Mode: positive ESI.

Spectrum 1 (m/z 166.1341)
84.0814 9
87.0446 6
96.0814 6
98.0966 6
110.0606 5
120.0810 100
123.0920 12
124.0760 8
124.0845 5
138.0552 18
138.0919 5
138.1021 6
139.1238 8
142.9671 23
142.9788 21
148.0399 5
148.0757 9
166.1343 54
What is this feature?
Ion formula C9H16N3+; adduct and structure open. It comes off at 0.5 min.
Fragment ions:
- 84.0814 = C5H10N+ (loss of C4H6N2)
- 96.0814 = C6H10N+ (loss of C3H6N2)
- 98.0966 = C6H12N+ (loss of C3H4N2)
- 120.0810 = C8H10N+ (loss of CH6N2)
- 138.1021 = C7H12N3+ (loss of C2H4)
- 139.1238 = C8H15N2+ (loss of HCN)
- 166.1343 = C9H16N3+ precursor

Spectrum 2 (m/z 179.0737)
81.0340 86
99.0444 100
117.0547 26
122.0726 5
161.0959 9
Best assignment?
Best ion formula, uncertain: C7H15O3S+. It comes off at 0.6 min.
Fragment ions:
- 81.0340 = C5H5O+ (loss of C2H10O2S)
- 99.0444 = C5H7O2+ (loss of C2H8OS)
- 117.0547 = C5H9O3+ (loss of C2H6S)
Candidates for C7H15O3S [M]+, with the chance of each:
- C[S+](C)CC1OCC(O)C1O, p=14%
- C[S+](C)CC1OC(O)CC1O (in silico), p=9%
- (4-carboxy-3-hydroxybutyl)-dimethylsulfanium, C[S+](C)CCC(O)CC(=O)O, p=4%
- not listed, p=73%

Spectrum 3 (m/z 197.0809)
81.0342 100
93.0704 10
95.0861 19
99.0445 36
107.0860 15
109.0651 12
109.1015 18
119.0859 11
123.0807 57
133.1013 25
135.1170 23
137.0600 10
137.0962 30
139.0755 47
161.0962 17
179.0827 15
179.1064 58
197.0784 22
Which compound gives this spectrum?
Ion formula C10H13O4+; adduct and structure open. It comes off at 0.9 min.
Fragment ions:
- 81.0342 = C5H5O+ (loss of C5H8O3)
- 93.0704 = C7H9+ (loss of C3H4O4)
- 95.0861 = C7H11+ (loss of C3H2O4)
- 99.0445 = C5H7O2+ (loss of C5H6O2)
- 107.0860 = C8H11+ (loss of C2H2O4)
- 109.0651 = C7H9O+ (loss of C3H4O3)
- 109.1015 = C8H13+ (loss of C2O4)
- 119.0859 = C9H11+ (loss of CH2O4)
- 137.0600 = C8H9O2+ (loss of C2H4O2)
- 139.0755 = C8H11O2+ (loss of C2H2O2)

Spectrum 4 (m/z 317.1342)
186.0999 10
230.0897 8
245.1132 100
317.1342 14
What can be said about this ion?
Ion C13H21N2O7+, likely [M+H]+ of C13H20N2O7; structure open. It comes off at 1.0 min.
Fragment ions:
- 245.1132 = C10H17N2O5+ (loss of C3H4O2)
- 317.1342 = C13H21N2O7+ precursor

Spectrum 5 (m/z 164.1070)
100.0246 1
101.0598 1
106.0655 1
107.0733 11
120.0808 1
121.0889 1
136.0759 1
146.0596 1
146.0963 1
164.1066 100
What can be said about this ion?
Ion C10H14NO+, likely [M+H]+ of C10H13NO; structure open. It comes off at 1.2 min.
Fragment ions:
- 106.0655 = C7H8N+ (loss of C3H6O)
- 107.0733 = C7H9N+•
- 120.0808 = C8H10N+ (loss of C2H4O)
- 136.0759 = C8H10NO+ (loss of C2H4)
- 146.0963 = C10H12N+ (loss of H2O)
- 164.1066 = C10H14NO+ precursor
Candidates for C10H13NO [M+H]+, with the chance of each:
- 1-(5-ethyl-2-pyridinyl)propan-2-one, CCc1ccc(CC(C)=O)nc1, p=13%
- not listed, p=87%

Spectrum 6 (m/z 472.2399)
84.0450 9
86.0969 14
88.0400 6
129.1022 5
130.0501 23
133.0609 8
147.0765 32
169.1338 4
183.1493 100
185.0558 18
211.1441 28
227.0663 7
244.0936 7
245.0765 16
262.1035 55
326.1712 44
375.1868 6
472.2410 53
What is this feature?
Ion C20H34N5O8+, likely [M+H]+ of C20H33N5O8; structure open. Likely class: Polypeptides. It comes off at 1.5 min.
Fragment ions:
- 84.0450 = C4H6NO+
- 86.0969 = C5H12N+
- 88.0400 = C3H6NO2+
- 129.1022 = C6H13N2O+
- 130.0501 = C5H8NO3+
- 133.0609 = C4H9N2O3+
- 147.0765 = C5H11N2O3+
- 169.1338 = C9H17N2O+
- 183.1493 = C10H19N2O+
- 185.0558 = C7H9N2O4+
- 211.1441 = C11H19N2O2+
- 227.0663 = C9H11N2O5+
- 244.0936 = C9H14N3O5+
- 262.1035 = C9H16N3O6+
- 326.1712 = C15H24N3O5+ (loss of C5H10N2O3)
- 472.2410 = C20H34N5O8+ precursor

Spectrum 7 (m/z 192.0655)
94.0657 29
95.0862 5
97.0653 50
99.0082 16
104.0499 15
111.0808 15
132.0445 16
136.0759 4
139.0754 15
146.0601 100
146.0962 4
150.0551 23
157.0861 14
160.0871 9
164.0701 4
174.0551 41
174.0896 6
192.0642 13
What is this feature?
Ion formula C10H10NO3+; adduct and structure open. It comes off at 1.5 min.
Fragment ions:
- 94.0657 = C6H8N+ (loss of C4H2O3)
- 99.0082 = C4H3O3+ (loss of C6H7N)
- 104.0499 = C7H6N+ (loss of C3H4O3)
- 132.0445 = C8H6NO+ (loss of C2H4O2)
- 136.0759 = C8H10NO+ (loss of C2O2)
- 146.0601 = C9H8NO+ (loss of CH2O2)
- 150.0551 = C8H8NO2+ (loss of C2H2O)
- 174.0551 = C10H8NO2+ (loss of H2O)
- 192.0642 = C10H10NO3+ precursor

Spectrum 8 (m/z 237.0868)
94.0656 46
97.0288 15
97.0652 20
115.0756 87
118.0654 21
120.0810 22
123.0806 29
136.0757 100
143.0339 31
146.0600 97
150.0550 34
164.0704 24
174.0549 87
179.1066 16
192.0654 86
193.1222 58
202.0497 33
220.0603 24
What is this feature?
[M+H]+ of C11H12N2O4. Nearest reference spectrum Formylkynurenine, c1cccc(C(=O)CC(N)C(=O)O)c1NC=O; the fit is partial, so an isomer is as likely. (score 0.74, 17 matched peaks). It comes off at 1.6 min.
Fragment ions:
- 94.0656 = C6H8N+ (loss of C5H5NO4)
- 118.0654 = C8H8N+ (loss of C3H5NO4)
- 136.0757 = C8H10NO+ (loss of C3H3NO3)
- 146.0600 = C9H8NO+ (loss of C2H5NO3)
- 150.0550 = C8H8NO2+ (loss of C3H5NO2)
- 164.0704 = C9H10NO2+ (loss of C2H3NO2)
- 174.0549 = C10H8NO2+ (loss of CH5NO2)
- 192.0654 = C10H10NO3+ (loss of CH3NO)
- 202.0497 = C11H8NO3+ (loss of H2O + NH3)
- 220.0603 = C11H10NO4+ (loss of NH3)

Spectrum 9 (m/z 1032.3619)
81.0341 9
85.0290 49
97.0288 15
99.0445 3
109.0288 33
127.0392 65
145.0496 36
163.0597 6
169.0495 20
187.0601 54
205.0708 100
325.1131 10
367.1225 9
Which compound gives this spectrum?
Ion C38H66NO31+, likely [M+NH4]+ of C38H62O31; structure open. It comes off at 2.0 min.
Fragment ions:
- 81.0341 = C5H5O+
- 85.0290 = C4H5O2+
- 97.0288 = C5H5O2+
- 109.0288 = C6H5O2+
- 127.0392 = C6H7O3+
- 145.0496 = C6H9O4+
- 163.0597 = C6H11O5+
- 169.0495 = C8H9O4+
- 187.0601 = C8H11O5+
- 205.0708 = C8H13O6+
- 325.1131 = C12H21O10+
Candidates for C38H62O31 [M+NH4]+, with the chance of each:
- 6-O-acetyl-alpha-cyclodextrin, CC(=O)OCC1OC2OC3C(CO)OC(OC4C(CO)OC(OC5C(CO)OC(OC6C(CO)OC(OC7C(CO)OC(OC1C(O)C2O)C(O)C7O)C(O)C6O)C(O)C5O)C(O)C4O)C(O)C3O, p=18%
- CC(=O)OC1C(O)C2OC(CO)C1OC1OC(CO)C(OC3OC(CO)C(OC4OC(CO)C(OC5OC(CO)C(OC6OC(CO)C(O2)C(O)C6O)C(O)C5O)C(O)C4O)C(O)C3O)C(O)C1O, p=6%
- not listed, p=76%

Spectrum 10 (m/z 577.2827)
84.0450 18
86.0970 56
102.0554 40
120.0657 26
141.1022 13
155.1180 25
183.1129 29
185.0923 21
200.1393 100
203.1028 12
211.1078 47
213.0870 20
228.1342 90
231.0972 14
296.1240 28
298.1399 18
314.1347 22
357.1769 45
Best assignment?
Ion C23H41N6O11+, likely [M+H]+ of C23H40N6O11; structure open. Likely class: Carboxylic acids and derivatives. It comes off at 2.1 min.
Fragment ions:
- 84.0450 = C4H6NO+
- 86.0970 = C5H12N+
- 102.0554 = C4H8NO2+
- 120.0657 = C4H10NO3+
- 141.1022 = C7H13N2O+
- 155.1180 = C8H15N2O+
- 183.1129 = C9H15N2O2+
- 185.0923 = C8H13N2O3+
- 200.1393 = C9H18N3O2+
- 203.1028 = C8H15N2O4+
- 211.1078 = C10H15N2O3+
- 213.0870 = C9H13N2O4+
- 228.1342 = C10H18N3O3+
- 296.1240 = C13H18N3O5+
- 298.1399 = C13H20N3O5+
- 314.1347 = C13H20N3O6+

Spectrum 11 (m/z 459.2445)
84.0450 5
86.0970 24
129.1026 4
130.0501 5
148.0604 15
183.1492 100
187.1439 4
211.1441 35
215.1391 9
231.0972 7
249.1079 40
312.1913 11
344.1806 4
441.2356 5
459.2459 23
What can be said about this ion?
Ion C20H35N4O8+, likely [M+H]+ of C20H34N4O8; structure open. It comes off at 2.2 min.
Fragment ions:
- 84.0450 = C4H6NO+
- 86.0970 = C5H12N+
- 129.1026 = C6H13N2O+
- 130.0501 = C5H8NO3+
- 148.0604 = C5H10NO4+
- 183.1492 = C10H19N2O+
- 211.1441 = C11H19N2O2+
- 215.1391 = C10H19N2O3+
- 231.0972 = C9H15N2O5+
- 249.1079 = C9H17N2O6+
- 441.2356 = C20H33N4O7+ (loss of H2O)
- 459.2459 = C20H35N4O8+ precursor

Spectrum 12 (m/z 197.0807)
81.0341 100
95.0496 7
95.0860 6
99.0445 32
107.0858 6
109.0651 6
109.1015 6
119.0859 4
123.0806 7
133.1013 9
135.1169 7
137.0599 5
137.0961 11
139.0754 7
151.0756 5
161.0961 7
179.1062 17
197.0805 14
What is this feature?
Ion formula C10H13O4+; adduct and structure open. It comes off at 2.3 min.
Fragment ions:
- 81.0341 = C5H5O+ (loss of C5H8O3)
- 95.0496 = C6H7O+ (loss of C4H6O3)
- 95.0860 = C7H11+ (loss of C3H2O4)
- 99.0445 = C5H7O2+ (loss of C5H6O2)
- 107.0858 = C8H11+ (loss of C2H2O4)
- 109.0651 = C7H9O+ (loss of C3H4O3)
- 109.1015 = C8H13+ (loss of C2O4)
- 119.0859 = C9H11+ (loss of CH2O4)
- 137.0599 = C8H9O2+ (loss of C2H4O2)
- 139.0754 = C8H11O2+ (loss of C2H2O2)
- 151.0756 = C9H11O2+ (loss of CH2O2)
- 197.0805 = C10H13O4+ precursor

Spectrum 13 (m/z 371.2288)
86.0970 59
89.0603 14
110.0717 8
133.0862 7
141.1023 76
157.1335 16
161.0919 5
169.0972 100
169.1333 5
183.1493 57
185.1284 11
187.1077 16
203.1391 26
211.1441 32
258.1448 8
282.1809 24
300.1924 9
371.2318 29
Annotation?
Ion C17H31N4O5+, likely [M+H]+ of C17H30N4O5; structure open. It comes off at 2.6 min.
Fragment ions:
- 86.0970 = C5H12N+
- 110.0717 = C5H8N3+
- 141.1023 = C7H13N2O+
- 157.1335 = C8H17N2O+
- 161.0919 = C6H13N2O3+
- 169.0972 = C8H13N2O2+
- 169.1333 = C9H17N2O+
- 183.1493 = C10H19N2O+ (loss of C7H12N2O4)
- 185.1284 = C9H17N2O2+ (loss of C8H14N2O3)
- 187.1077 = C8H15N2O3+ (loss of C9H16N2O2)
- 203.1391 = C9H19N2O3+ (loss of C8H12N2O2)
- 211.1441 = C11H19N2O2+ (loss of C6H12N2O3)
- 258.1448 = C11H20N3O4+ (loss of C6H11NO)
- 282.1809 = C14H24N3O3+ (loss of C3H7NO2)
- 300.1924 = C14H26N3O4+ (loss of C3H5NO)
- 371.2318 = C17H31N4O5+ precursor
Candidates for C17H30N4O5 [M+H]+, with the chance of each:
- CC(C)CC(NC(=O)C1CCCN1C(=O)C(C)N)C(=O)NC(C)C(=O)O (in silico), p=16%
- not listed, p=84%

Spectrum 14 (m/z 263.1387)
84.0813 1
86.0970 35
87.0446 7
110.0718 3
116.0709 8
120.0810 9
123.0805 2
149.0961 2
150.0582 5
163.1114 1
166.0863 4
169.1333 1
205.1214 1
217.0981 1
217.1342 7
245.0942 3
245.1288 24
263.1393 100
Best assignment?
Ion formula C14H19N2O3+; adduct and structure open. It comes off at 2.6 min.
Fragment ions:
- 86.0970 = C5H12N+ (loss of C9H7NO3)
- 87.0446 = C4H7O2+ (loss of C10H12N2O)
- 116.0709 = C5H10NO2+ (loss of C9H9NO)
- 120.0810 = C8H10N+ (loss of C6H9NO3)
- 149.0961 = C10H13O+ (loss of C4H6N2O2)
- 163.1114 = C11H15O+ (loss of C3H4N2O2)
- 166.0863 = C9H12NO2+ (loss of C5H7NO)
- 217.1342 = C13H17N2O+ (loss of CH2O2)
- 245.1288 = C14H17N2O2+ (loss of H2O)
- 263.1393 = C14H19N2O3+ precursor

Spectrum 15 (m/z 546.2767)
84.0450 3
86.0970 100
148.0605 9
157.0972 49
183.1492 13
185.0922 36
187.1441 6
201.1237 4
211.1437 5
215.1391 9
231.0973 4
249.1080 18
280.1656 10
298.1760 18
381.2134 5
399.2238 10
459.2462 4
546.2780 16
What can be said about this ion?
Ion C23H40N5O10+, likely [M+H]+ of C23H39N5O10; structure open. It comes off at 2.6 min.
Fragment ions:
- 86.0970 = C5H12N+
- 148.0605 = C5H10NO4+
- 157.0972 = C7H13N2O2+
- 183.1492 = C10H19N2O+
- 185.0922 = C8H13N2O3+
- 187.1441 = C9H19N2O2+
- 211.1437 = C11H19N2O2+
- 215.1391 = C10H19N2O3+
- 249.1080 = C9H17N2O6+
- 280.1656 = C14H22N3O3+
- 298.1760 = C14H24N3O4+
- 546.2780 = C23H40N5O10+ precursor

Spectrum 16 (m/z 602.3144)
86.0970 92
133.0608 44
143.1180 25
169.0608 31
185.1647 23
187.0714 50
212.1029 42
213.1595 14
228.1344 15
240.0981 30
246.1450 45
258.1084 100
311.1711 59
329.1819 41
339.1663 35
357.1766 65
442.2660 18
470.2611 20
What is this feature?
Ion C25H44N7O10+, likely [M+H]+ of C25H43N7O10; structure open. Likely class: Carboxylic acids and derivatives. It comes off at 2.7 min.
Fragment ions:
- 86.0970 = C5H12N+
- 133.0608 = C4H9N2O3+
- 143.1180 = C7H15N2O+
- 169.0608 = C7H9N2O3+
- 185.1647 = C10H21N2O+
- 187.0714 = C7H11N2O4+
- 212.1029 = C9H14N3O3+
- 213.1595 = C11H21N2O2+
- 228.1344 = C10H18N3O3+
- 240.0981 = C10H14N3O4+
- 246.1450 = C10H20N3O4+
- 258.1084 = C10H16N3O5+
- 357.1766 = C14H29O10+
- 470.2611 = C21H36N5O7+ (loss of C4H8N2O3)

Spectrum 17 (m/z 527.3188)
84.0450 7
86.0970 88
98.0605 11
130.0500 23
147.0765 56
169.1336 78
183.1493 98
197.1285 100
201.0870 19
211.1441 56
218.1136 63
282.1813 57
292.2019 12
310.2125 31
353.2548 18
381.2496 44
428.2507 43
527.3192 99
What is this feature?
Ion C24H43N6O7+, likely [M+H]+ of C24H42N6O7; structure open. Likely class: Polypeptides. It comes off at 2.8 min.
Fragment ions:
- 84.0450 = C4H6NO+
- 86.0970 = C5H12N+
- 98.0605 = C5H8NO+
- 130.0500 = C5H8NO3+
- 147.0765 = C5H11N2O3+
- 169.1336 = C9H17N2O+
- 183.1493 = C10H19N2O+
- 197.1285 = C10H17N2O2+
- 201.0870 = C8H13N2O4+
- 211.1441 = C11H19N2O2+
- 218.1136 = C8H16N3O4+
- 282.1813 = C14H24N3O3+
- 292.2019 = C16H26N3O2+
- 310.2125 = C16H28N3O3+
- 381.2496 = C19H33N4O4+ (loss of C5H10N2O3)
- 428.2507 = C19H34N5O6+ (loss of C5H9NO)
- 527.3192 = C24H43N6O7+ precursor

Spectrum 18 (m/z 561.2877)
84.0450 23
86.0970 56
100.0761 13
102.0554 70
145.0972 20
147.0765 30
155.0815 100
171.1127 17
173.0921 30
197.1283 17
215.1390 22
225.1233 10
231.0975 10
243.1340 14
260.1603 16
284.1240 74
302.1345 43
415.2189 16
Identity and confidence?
Ion C23H41N6O10+, likely [M+H]+ of C23H40N6O10; structure open. It comes off at 2.8 min.
Fragment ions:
- 84.0450 = C4H6NO+
- 86.0970 = C5H12N+
- 100.0761 = C5H10NO+
- 102.0554 = C4H8NO2+
- 145.0972 = C6H13N2O2+
- 147.0765 = C5H11N2O3+
- 155.0815 = C7H11N2O2+
- 171.1127 = C8H15N2O2+
- 173.0921 = C7H13N2O3+
- 197.1283 = C10H17N2O2+
- 215.1390 = C10H19N2O3+
- 225.1233 = C11H17N2O3+
- 231.0975 = C9H15N2O5+
- 243.1340 = C11H19N2O4+
- 260.1603 = C11H22N3O4+
- 284.1240 = C12H18N3O5+
- 302.1345 = C12H20N3O6+
- 415.2189 = C18H31N4O7+ (loss of C5H10N2O3)

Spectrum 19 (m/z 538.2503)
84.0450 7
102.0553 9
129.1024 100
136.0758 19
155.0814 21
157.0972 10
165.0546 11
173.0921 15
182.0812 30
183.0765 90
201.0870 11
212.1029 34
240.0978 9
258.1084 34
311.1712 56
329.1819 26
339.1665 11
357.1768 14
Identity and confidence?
Ion C24H36N5O9+, likely [M+H]+ of C24H35N5O9; structure open. It comes off at 2.9 min.
Fragment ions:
- 84.0450 = C4H6NO+
- 102.0553 = C4H8NO2+
- 129.1024 = C6H13N2O+
- 136.0758 = C8H10NO+
- 155.0814 = C7H11N2O2+
- 157.0972 = C7H13N2O2+
- 165.0546 = C9H9O3+
- 173.0921 = C7H13N2O3+
- 182.0812 = C9H12NO3+
- 183.0765 = C8H11N2O3+
- 201.0870 = C8H13N2O4+
- 212.1029 = C9H14N3O3+
- 240.0978 = C10H14N3O4+
- 258.1084 = C10H16N3O5+
- 357.1768 = C15H25N4O6+ (loss of C9H11NO3)
Candidates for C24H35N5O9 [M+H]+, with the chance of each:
- CC(NC(=O)C(N)CCC(=O)O)C(=O)NCC(=O)NC(C(=O)NC(Cc1ccc(O)cc1)C(=O)O)C(C)C (in silico), p=16%
- not listed, p=84%

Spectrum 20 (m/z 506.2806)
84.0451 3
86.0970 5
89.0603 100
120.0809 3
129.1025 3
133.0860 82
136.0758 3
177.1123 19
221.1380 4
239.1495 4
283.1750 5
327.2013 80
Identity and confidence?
Ion C20H44NO13+, likely [M+NH4]+ of C20H40O13; structure open. Likely class: Organooxygen compounds. It comes off at 2.9 min.
Fragment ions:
- 89.0603 = C4H9O2+
- 177.1123 = C8H17O4+
- 283.1750 = C12H27O7+
- 327.2013 = C14H31O8+ (loss of C6H13NO5)
Candidates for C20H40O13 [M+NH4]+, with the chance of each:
- OCCOCCOCCOCCOCCOCCOCCOC1OC(CO)C(O)C(O)C1O (in silico), p=20%
- not listed, p=80%

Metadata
Source given for the study: environmental samples
MS platform: Q Exactive
Sample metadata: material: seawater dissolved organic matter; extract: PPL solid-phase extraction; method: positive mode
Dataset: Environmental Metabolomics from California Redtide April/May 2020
